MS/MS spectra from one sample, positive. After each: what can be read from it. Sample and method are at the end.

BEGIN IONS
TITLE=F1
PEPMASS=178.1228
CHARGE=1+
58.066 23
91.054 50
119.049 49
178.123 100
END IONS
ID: Composition C11H16NO+; not identified further. Elutes at 16.4 min.
Fragment ions: 58.066: C3H8N+ | 91.054: C7H7+ | 119.049: C8H7O+ | 178.123: precursor
Chance of each structure for C11H16NO [M]+: (3-formylphenyl)methyl-trimethylazanium, C[N+](C)(C)Cc1cccc(C=O)c1 (0.34) | (2-formylphenyl)methyl-trimethylazanium, C[N+](C)(C)Cc1ccccc1C=O (0.27) | trimethyl(phenacyl)azanium, C[N+](C)(C)CC(=O)c1ccccc1 (0.16) | (4-formylphenyl)methyl-trimethylazanium, C[N+](C)(C)Cc1ccc(C=O)cc1 (0.04) | something else (0.19)

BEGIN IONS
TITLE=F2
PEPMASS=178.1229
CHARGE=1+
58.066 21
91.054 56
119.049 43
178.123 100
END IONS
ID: Composition C11H16NO+; not identified further. Elutes at 16.5 min.
Fragment ions: 58.066: C3H8N+ | 91.054: C7H7+ | 119.049: C8H7O+ | 178.123: precursor
Chance of each structure for C11H16NO [M]+: (3-formylphenyl)methyl-trimethylazanium, C[N+](C)(C)Cc1cccc(C=O)c1 (0.34) | (2-formylphenyl)methyl-trimethylazanium, C[N+](C)(C)Cc1ccccc1C=O (0.27) | trimethyl(phenacyl)azanium, C[N+](C)(C)CC(=O)c1ccccc1 (0.16) | (4-formylphenyl)methyl-trimethylazanium, C[N+](C)(C)Cc1ccc(C=O)cc1 (0.04) | something else (0.19)

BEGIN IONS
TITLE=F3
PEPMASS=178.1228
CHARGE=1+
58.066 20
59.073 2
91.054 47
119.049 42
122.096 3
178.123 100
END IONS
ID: Composition C11H16NO+; not identified further. Elutes at 16.7 min.
Fragment ions: 58.066: C3H8N+ | 91.054: C7H7+ | 119.049: C8H7O+ | 122.096: C8H12N+ | 178.123: precursor
Chance of each structure for C11H16NO [M]+: (3-formylphenyl)methyl-trimethylazanium, C[N+](C)(C)Cc1cccc(C=O)c1 (0.34) | (2-formylphenyl)methyl-trimethylazanium, C[N+](C)(C)Cc1ccccc1C=O (0.27) | trimethyl(phenacyl)azanium, C[N+](C)(C)CC(=O)c1ccccc1 (0.16) | (4-formylphenyl)methyl-trimethylazanium, C[N+](C)(C)Cc1ccc(C=O)cc1 (0.04) | something else (0.19)

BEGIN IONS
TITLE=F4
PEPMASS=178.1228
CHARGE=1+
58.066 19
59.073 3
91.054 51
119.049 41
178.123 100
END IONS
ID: Composition C11H16NO+; not identified further. Elutes at 16.8 min.
Fragment ions: 58.066: C3H8N+ | 91.054: C7H7+ | 119.049: C8H7O+ | 178.123: precursor
Chance of each structure for C11H16NO [M]+: (3-formylphenyl)methyl-trimethylazanium, C[N+](C)(C)Cc1cccc(C=O)c1 (0.34) | (2-formylphenyl)methyl-trimethylazanium, C[N+](C)(C)Cc1ccccc1C=O (0.27) | trimethyl(phenacyl)azanium, C[N+](C)(C)CC(=O)c1ccccc1 (0.16) | (4-formylphenyl)methyl-trimethylazanium, C[N+](C)(C)Cc1ccc(C=O)cc1 (0.04) | something else (0.19)

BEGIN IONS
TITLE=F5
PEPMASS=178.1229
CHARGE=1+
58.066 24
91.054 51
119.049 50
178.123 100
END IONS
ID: Composition C11H16NO+; not identified further. Class: Benzene and substituted derivatives. Elutes at 17.0 min.
Fragment ions: 58.066: C3H8N+ | 91.054: C7H7+ | 119.049: C8H7O+ | 178.123: precursor
Chance of each structure for C11H16NO [M]+: (3-formylphenyl)methyl-trimethylazanium, C[N+](C)(C)Cc1cccc(C=O)c1 (0.34) | (2-formylphenyl)methyl-trimethylazanium, C[N+](C)(C)Cc1ccccc1C=O (0.27) | trimethyl(phenacyl)azanium, C[N+](C)(C)CC(=O)c1ccccc1 (0.16) | (4-formylphenyl)methyl-trimethylazanium, C[N+](C)(C)Cc1ccc(C=O)cc1 (0.04) | something else (0.19)

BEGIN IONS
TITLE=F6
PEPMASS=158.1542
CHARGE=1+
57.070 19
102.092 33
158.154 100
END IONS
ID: Ion C9H20NO+, likely [M+H]+ of C9H19NO; structure open. Elutes at 17.0 min.
Fragment ions: 57.070: C4H9+ | 102.092: C5H12NO+ | 158.154: precursor

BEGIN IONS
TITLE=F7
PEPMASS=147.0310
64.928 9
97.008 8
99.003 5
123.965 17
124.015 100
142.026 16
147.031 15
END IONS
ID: Unassigned. Elutes at 17.1 min.

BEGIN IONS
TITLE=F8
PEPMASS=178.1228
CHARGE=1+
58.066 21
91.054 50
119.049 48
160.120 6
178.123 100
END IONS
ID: Composition C11H16NO+; not identified further. Elutes at 17.1 min.
Fragment ions: 58.066: C3H8N+ | 91.054: C7H7+ | 119.049: C8H7O+ | 178.123: precursor
Chance of each structure for C11H16NO [M]+: (3-formylphenyl)methyl-trimethylazanium, C[N+](C)(C)Cc1cccc(C=O)c1 (0.34) | (2-formylphenyl)methyl-trimethylazanium, C[N+](C)(C)Cc1ccccc1C=O (0.27) | trimethyl(phenacyl)azanium, C[N+](C)(C)CC(=O)c1ccccc1 (0.16) | (4-formylphenyl)methyl-trimethylazanium, C[N+](C)(C)Cc1ccc(C=O)cc1 (0.04) | something else (0.19)

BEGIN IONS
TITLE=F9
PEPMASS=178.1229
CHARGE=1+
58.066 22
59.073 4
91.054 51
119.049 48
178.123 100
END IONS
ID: Composition C11H16NO+; not identified further. Class: Benzene and substituted derivatives. Elutes at 17.2 min.
Fragment ions: 58.066: C3H8N+ | 91.054: C7H7+ | 119.049: C8H7O+ | 178.123: precursor
Chance of each structure for C11H16NO [M]+: (3-formylphenyl)methyl-trimethylazanium, C[N+](C)(C)Cc1cccc(C=O)c1 (0.34) | (2-formylphenyl)methyl-trimethylazanium, C[N+](C)(C)Cc1ccccc1C=O (0.27) | trimethyl(phenacyl)azanium, C[N+](C)(C)CC(=O)c1ccccc1 (0.16) | (4-formylphenyl)methyl-trimethylazanium, C[N+](C)(C)Cc1ccc(C=O)cc1 (0.04) | something else (0.19)

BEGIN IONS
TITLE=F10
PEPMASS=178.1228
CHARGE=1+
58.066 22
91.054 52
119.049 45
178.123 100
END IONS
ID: Composition C11H16NO+; not identified further. Elutes at 17.4 min.
Fragment ions: 58.066: C3H8N+ | 91.054: C7H7+ | 119.049: C8H7O+ | 178.123: precursor
Chance of each structure for C11H16NO [M]+: (3-formylphenyl)methyl-trimethylazanium, C[N+](C)(C)Cc1cccc(C=O)c1 (0.34) | (2-formylphenyl)methyl-trimethylazanium, C[N+](C)(C)Cc1ccccc1C=O (0.27) | trimethyl(phenacyl)azanium, C[N+](C)(C)CC(=O)c1ccccc1 (0.16) | (4-formylphenyl)methyl-trimethylazanium, C[N+](C)(C)Cc1ccc(C=O)cc1 (0.04) | something else (0.19)

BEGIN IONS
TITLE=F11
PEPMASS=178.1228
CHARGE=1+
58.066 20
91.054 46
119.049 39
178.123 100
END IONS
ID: Composition C11H16NO+; not identified further. Elutes at 17.5 min.
Fragment ions: 58.066: C3H8N+ | 91.054: C7H7+ | 119.049: C8H7O+ | 178.123: precursor
Chance of each structure for C11H16NO [M]+: (3-formylphenyl)methyl-trimethylazanium, C[N+](C)(C)Cc1cccc(C=O)c1 (0.34) | (2-formylphenyl)methyl-trimethylazanium, C[N+](C)(C)Cc1ccccc1C=O (0.27) | trimethyl(phenacyl)azanium, C[N+](C)(C)CC(=O)c1ccccc1 (0.16) | (4-formylphenyl)methyl-trimethylazanium, C[N+](C)(C)Cc1ccc(C=O)cc1 (0.04) | something else (0.19)

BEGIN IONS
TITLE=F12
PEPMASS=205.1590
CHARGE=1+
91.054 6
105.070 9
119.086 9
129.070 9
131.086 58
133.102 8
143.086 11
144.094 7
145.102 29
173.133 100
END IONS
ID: Composition C14H21O+; not identified further. Elutes at 17.5 min.
Fragment ions: 91.054: C7H7+ | 105.070: C8H9+ | 119.086: C9H11+ | 131.086: C10H11+ | 133.102: C10H13+ | 143.086: C11H11+ | 145.102: C11H13+ | 173.133: C13H17+

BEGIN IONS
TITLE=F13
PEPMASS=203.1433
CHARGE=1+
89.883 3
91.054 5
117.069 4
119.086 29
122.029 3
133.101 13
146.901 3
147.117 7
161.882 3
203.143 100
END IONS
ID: Composition C14H19O+; not identified further. Elutes at 17.6 min.
Fragment ions: 91.054: C7H7+ | 117.069: C9H9+ | 119.086: C9H11+ | 133.101: C10H13+ | 147.117: C11H15+ | 203.143: precursor

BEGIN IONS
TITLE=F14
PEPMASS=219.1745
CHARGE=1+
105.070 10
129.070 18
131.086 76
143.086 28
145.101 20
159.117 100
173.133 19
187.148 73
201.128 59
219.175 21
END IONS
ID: Composition C15H23O+; not identified further. Elutes at 17.6 min.
Fragment ions: 105.070: C8H9+ | 131.086: C10H11+ | 145.101: C11H13+ | 159.117: C12H15+ | 173.133: C13H17+ | 187.148: C14H19+ | 219.175: precursor

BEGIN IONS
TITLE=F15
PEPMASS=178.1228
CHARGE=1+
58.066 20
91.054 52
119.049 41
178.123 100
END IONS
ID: Composition C11H16NO+; not identified further. Elutes at 17.7 min.
Fragment ions: 58.066: C3H8N+ | 91.054: C7H7+ | 119.049: C8H7O+ | 178.123: precursor
Chance of each structure for C11H16NO [M]+: (3-formylphenyl)methyl-trimethylazanium, C[N+](C)(C)Cc1cccc(C=O)c1 (0.34) | (2-formylphenyl)methyl-trimethylazanium, C[N+](C)(C)Cc1ccccc1C=O (0.27) | trimethyl(phenacyl)azanium, C[N+](C)(C)CC(=O)c1ccccc1 (0.16) | (4-formylphenyl)methyl-trimethylazanium, C[N+](C)(C)Cc1ccc(C=O)cc1 (0.04) | something else (0.19)

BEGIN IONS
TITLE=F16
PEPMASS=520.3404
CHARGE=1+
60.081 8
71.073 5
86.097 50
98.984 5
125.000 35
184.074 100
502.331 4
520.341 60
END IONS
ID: lysophosphatidylcholine; LPC 18:2; C26H50NO7P; [M+H]+. Elutes at 17.7 min.
Fragment ions: 60.081: C3H10N+ | 86.097: C5H12N+ | 98.984: H4O4P+ | 125.000: C2H6O4P+ | 184.074: C5H15NO4P+ | 502.331: C26H49NO6P+ | 520.341: precursor

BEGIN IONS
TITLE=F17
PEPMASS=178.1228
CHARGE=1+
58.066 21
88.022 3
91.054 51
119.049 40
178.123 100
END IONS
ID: Composition C11H16NO+; not identified further. Elutes at 17.8 min.
Fragment ions: 58.066: C3H8N+ | 91.054: C7H7+ | 119.049: C8H7O+ | 178.123: precursor
Chance of each structure for C11H16NO [M]+: (3-formylphenyl)methyl-trimethylazanium, C[N+](C)(C)Cc1cccc(C=O)c1 (0.34) | (2-formylphenyl)methyl-trimethylazanium, C[N+](C)(C)Cc1ccccc1C=O (0.27) | trimethyl(phenacyl)azanium, C[N+](C)(C)CC(=O)c1ccccc1 (0.16) | (4-formylphenyl)methyl-trimethylazanium, C[N+](C)(C)Cc1ccc(C=O)cc1 (0.04) | something else (0.19)

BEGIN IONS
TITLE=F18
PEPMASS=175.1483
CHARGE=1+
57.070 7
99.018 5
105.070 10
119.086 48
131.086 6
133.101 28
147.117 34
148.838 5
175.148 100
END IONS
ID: Composition C13H19+; not identified further. Elutes at 17.8 min.
Fragment ions: 57.070: C4H9+ | 105.070: C8H9+ | 119.086: C9H11+ | 131.086: C10H11+ | 133.101: C10H13+ | 147.117: C11H15+ | 175.148: precursor

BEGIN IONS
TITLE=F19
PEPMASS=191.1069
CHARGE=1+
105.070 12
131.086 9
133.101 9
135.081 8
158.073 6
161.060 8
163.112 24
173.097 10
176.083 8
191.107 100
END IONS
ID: Composition C12H15O2+; not identified further. Elutes at 17.9 min.
Fragment ions: 105.070: C8H9+ | 131.086: C10H11+ | 133.101: C10H13+ | 135.081: C9H11O+ | 158.073: C11H10O+• | 161.060: C10H9O2+ | 163.112: C11H15O+ | 173.097: C12H13O+ | 176.083: C11H12O2+• | 191.107: precursor

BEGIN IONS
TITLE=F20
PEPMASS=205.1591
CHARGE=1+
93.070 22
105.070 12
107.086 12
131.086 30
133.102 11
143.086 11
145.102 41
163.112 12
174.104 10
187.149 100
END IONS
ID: Composition C14H21O+; not identified further. Elutes at 17.9 min.
Fragment ions: 93.070: C7H9+ | 105.070: C8H9+ | 107.086: C8H11+ | 131.086: C10H11+ | 133.102: C10H13+ | 143.086: C11H11+ | 145.102: C11H13+ | 163.112: C11H15O+ | 187.149: C14H19+

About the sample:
Sample origin: Camellia sinensis
Acquired on: Thermo Q-Exactive Focus
Material: dark tea leaves
Study: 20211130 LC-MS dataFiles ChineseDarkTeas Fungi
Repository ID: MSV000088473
